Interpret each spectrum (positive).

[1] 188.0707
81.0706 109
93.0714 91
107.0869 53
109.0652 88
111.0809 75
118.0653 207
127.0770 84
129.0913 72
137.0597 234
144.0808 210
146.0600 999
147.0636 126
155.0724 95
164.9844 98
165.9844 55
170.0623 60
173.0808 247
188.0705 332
The ion is C11H10NO2+. (p = 0.98). It comes off at 1.4 min.
Peak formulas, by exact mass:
118.0653 C8H8N+
144.0808 C10H10N+
146.0600 C9H8NO+
188.0705 C11H10NO2+ precursor

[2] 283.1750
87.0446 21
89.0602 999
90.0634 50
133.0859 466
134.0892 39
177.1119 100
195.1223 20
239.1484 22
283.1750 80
[M+H]+, C12H26O7, OCCOCCOCCOCCOCCOCCO, Hexaethylene glycol [level 2]. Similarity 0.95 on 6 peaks. It comes off at 1.6 min.
Peak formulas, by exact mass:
87.0446 C4H7O2+
89.0602 C4H9O2+ (*CCOCCO)
133.0859 C6H13O3+ (*CCOCCOCCO)
177.1119 C8H17O4+ (*CCOCCOCCOCCO)
195.1223 C8H19O5+ (*OCCOCCOCCOCCO)
239.1484 C10H23O6+
283.1750 C12H27O7+ precursor

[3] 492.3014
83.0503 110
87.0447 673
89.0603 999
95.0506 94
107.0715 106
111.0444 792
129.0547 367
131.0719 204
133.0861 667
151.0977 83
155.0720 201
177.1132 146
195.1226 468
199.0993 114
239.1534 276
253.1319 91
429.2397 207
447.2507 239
Ion C20H46NO12+, likely [M+NH4]+ of C20H42O12; structure open. Class: Organooxygen compounds. (p = 0.94). It comes off at 1.4 min.
Peak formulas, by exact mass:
87.0447 C4H7O2+
89.0603 C4H9O2+
111.0444 C6H7O2+
129.0547 C6H9O3+
133.0861 C6H13O3+
177.1132 C8H17O4+
195.1226 C8H19O5+
199.0993 C13H13NO+•
Chance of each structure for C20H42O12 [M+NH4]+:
0.11 OCCOCCOCCOCCOCC(O)C(O)COCCOCCOCCOCCO (in silico)
0.89 other

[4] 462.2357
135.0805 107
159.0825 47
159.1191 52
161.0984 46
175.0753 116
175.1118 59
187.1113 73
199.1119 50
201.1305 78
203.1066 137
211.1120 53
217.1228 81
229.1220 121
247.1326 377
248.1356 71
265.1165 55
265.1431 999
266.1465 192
Ion C21H36NO10+, likely [M+NH4]+ of C21H32O10; structure open. (p = 0.99). It comes off at 1.6 min.
Peak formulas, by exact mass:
135.0805 C9H11O+
175.0753 C11H11O2+
175.1118 C12H15O+
187.1113 C13H15O+
199.1119 C14H15O+
203.1066 C13H15O2+
211.1120 C15H15O+
217.1228 C14H17O2+
229.1220 C15H17O2+
247.1326 C15H19O3+
265.1431 C15H21O4+
Chance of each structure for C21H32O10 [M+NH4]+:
0.28 dihydrophaseic acid 4-O-glucoside, CC(C=CC1(O)C2(C)COC1(C)CC(OC1OC(CO)C(O)C(O)C1O)C2)=CC(=O)O
0.05 CC1C2(OC3OC(CO)C(O)C(O)C3O)CC34CC(=O)OC3(CC(O)C4C)C1(C)CO2
0.67 other

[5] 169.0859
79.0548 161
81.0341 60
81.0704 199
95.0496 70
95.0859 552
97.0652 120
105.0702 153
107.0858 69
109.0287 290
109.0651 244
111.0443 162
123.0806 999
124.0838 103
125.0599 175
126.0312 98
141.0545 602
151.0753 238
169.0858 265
The ion is C9H13O3+. (p = 1.00). It comes off at 1.6 min.
Peak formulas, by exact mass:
79.0548 C6H7+
81.0341 C5H5O+
81.0704 C6H9+
95.0496 C6H7O+
95.0859 C7H11+
97.0652 C6H9O+
105.0702 C8H9+
107.0858 C8H11+
109.0287 C6H5O2+
109.0651 C7H9O+
111.0443 C6H7O2+
123.0806 C8H11O+
125.0599 C7H9O2+
141.0545 C7H9O3+
151.0753 C9H11O2+
169.0858 C9H13O3+ precursor

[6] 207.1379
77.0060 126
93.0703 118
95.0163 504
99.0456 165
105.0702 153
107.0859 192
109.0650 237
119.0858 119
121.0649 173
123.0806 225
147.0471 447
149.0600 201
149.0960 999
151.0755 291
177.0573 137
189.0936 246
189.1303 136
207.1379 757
The ion is C13H19O2+. (p = 1.00). It comes off at 1.5 min.
Peak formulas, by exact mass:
93.0703 C7H9+
105.0702 C8H9+
107.0859 C8H11+
109.0650 C7H9O+
119.0858 C9H11+
121.0649 C8H9O+
123.0806 C8H11O+
149.0600 C9H9O2+
149.0960 C10H13O+
151.0755 C9H11O2+
207.1379 C13H19O2+ precursor
Chance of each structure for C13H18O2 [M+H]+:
0.25 CC1=CCC2(O1)C(C)=CC(=O)CC2(C)C
0.12 4-Oxo-b-ionone, CC(=O)C=CC1=C(C)C(=O)CCC1(C)C
0.07 3,5,5-trimethyl-4-[(E)-3-oxobut-1-enyl]cyclohex-3-en-1-one, CC(=O)C=CC1=C(C)CC(=O)CC1(C)C
0.56 other

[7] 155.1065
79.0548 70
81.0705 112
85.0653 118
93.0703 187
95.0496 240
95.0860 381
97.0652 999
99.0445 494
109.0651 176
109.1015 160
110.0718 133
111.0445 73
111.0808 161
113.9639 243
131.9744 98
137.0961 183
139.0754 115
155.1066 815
The ion is C9H15O2+. (p = 1.00). It comes off at 1.5 min.
Peak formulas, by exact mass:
79.0548 C6H7+
81.0705 C6H9+
85.0653 C5H9O+
93.0703 C7H9+
95.0496 C6H7O+
95.0860 C7H11+
97.0652 C6H9O+
99.0445 C5H7O2+
109.0651 C7H9O+
109.1015 C8H13+
111.0445 C6H7O2+
111.0808 C7H11O+
137.0961 C9H13O+
139.0754 C8H11O2+
155.1066 C9H15O2+ precursor

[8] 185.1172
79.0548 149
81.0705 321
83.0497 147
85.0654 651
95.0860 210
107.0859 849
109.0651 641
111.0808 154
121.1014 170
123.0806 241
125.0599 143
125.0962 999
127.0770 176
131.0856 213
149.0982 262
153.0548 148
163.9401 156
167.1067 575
The ion is C10H17O3+. (p = 0.99). It comes off at 1.5 min.
Peak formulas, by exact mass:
79.0548 C6H7+
81.0705 C6H9+
83.0497 C5H7O+
85.0654 C5H9O+
95.0860 C7H11+
107.0859 C8H11+
109.0651 C7H9O+
111.0808 C7H11O+
121.1014 C9H13+
123.0806 C8H11O+
125.0599 C7H9O2+
125.0962 C8H13O+
131.0856 C10H11+
167.1067 C10H15O2+

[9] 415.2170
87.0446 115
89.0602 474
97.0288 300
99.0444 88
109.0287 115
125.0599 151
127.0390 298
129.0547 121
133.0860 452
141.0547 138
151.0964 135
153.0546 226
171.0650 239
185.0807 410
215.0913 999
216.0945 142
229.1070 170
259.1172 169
Ion C17H35O11+, likely [M+H]+ of C17H34O11; structure open. Class: Organooxygen compounds. (p = 0.93). It comes off at 1.6 min.
Peak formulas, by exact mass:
87.0446 C4H7O2+
89.0602 C4H9O2+
97.0288 C5H5O2+
99.0444 C5H7O2+
109.0287 C6H5O2+
125.0599 C7H9O2+
127.0390 C6H7O3+
129.0547 C6H9O3+
133.0860 C6H13O3+
141.0547 C7H9O3+
151.0964 C6H15O4+
153.0546 C8H9O3+
171.0650 C8H11O4+
185.0807 C9H13O4+
215.0913 C10H15O5+

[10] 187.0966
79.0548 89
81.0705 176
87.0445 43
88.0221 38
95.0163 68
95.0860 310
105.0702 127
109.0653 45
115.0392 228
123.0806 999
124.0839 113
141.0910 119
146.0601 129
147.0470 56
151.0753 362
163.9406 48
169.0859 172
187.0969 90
The ion is C9H15O4+. (p = 1.00). It comes off at 1.6 min.
Peak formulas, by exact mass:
79.0548 C6H7+
81.0705 C6H9+
87.0445 C4H7O2+
95.0860 C7H11+
105.0702 C8H9+
109.0653 C7H9O+
115.0392 C5H7O3+
123.0806 C8H11O+
141.0910 C8H13O2+
151.0753 C9H11O2+
169.0859 C9H13O3+
187.0969 C9H15O4+ precursor

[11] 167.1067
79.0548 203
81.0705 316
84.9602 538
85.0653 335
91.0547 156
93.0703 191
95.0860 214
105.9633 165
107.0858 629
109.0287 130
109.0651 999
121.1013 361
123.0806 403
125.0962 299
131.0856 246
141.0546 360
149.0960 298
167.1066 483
Ion C10H15O2+, likely [M+H]+ of C10H14O2; structure open. (p = 0.90). It comes off at 1.5 min.
Peak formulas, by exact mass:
79.0548 C6H7+
81.0705 C6H9+
85.0653 C5H9O+
91.0547 C7H7+
93.0703 C7H9+
95.0860 C7H11+
107.0858 C8H11+
109.0287 C6H5O2+
109.0651 C7H9O+
121.1013 C9H13+
123.0806 C8H11O+
125.0962 C8H13O+
131.0856 C10H11+
149.0960 C10H13O+
167.1066 C10H15O2+ precursor

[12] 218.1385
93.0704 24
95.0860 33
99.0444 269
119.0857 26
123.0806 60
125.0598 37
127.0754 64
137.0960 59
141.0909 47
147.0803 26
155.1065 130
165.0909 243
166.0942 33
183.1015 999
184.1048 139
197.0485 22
Ion C10H20NO4+, likely [M+NH4]+ of C10H16O4; structure open. (p = 0.99). It comes off at 1.6 min.
Peak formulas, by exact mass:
99.0444 C5H7O2+
123.0806 C8H11O+
127.0754 C7H11O2+
137.0960 C9H13O+
141.0909 C8H13O2+
155.1065 C9H15O2+
165.0909 C10H13O2+
183.1015 C10H15O3+
Chance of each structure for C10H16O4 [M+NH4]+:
0.18 6,9-dioxo-decanoic acid, CC(=O)CCC(=O)CCCCC(=O)O
0.82 other

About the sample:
Organism: Homo sapiens
Mass spectrometer: Q Exactive
Preparation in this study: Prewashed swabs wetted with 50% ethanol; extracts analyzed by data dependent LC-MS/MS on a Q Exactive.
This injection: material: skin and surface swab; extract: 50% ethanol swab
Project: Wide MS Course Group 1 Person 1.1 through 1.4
